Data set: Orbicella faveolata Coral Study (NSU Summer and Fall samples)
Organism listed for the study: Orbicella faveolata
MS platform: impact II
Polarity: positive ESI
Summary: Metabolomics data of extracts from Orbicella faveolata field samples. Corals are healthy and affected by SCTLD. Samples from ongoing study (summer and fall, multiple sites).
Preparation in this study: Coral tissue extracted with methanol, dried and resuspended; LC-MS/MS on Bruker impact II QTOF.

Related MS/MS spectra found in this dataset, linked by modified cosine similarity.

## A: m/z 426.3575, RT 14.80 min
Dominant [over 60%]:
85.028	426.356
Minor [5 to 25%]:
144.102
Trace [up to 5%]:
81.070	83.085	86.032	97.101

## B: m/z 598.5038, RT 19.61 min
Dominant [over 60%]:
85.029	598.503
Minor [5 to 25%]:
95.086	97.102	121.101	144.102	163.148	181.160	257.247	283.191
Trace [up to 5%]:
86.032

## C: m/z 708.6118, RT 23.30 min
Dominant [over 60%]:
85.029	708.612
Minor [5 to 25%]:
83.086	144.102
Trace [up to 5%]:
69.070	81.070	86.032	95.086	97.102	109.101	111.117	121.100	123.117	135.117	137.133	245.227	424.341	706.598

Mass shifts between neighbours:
C vs A: delta m/z 282.254, +C18H34O2
B vs A: delta m/z 172.146, +C10H20O2

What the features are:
A: Peaks explained: 144.102 C7H14NO2+, 85.028 C4H5O2+. Fragments are those of a acylcarnitine. Mass fits CAR 18:1, C25H47NO4, as [M+H]+.
C: Level 4: C43H82NO6+.
B: Tentative composition C35H68NO6+.
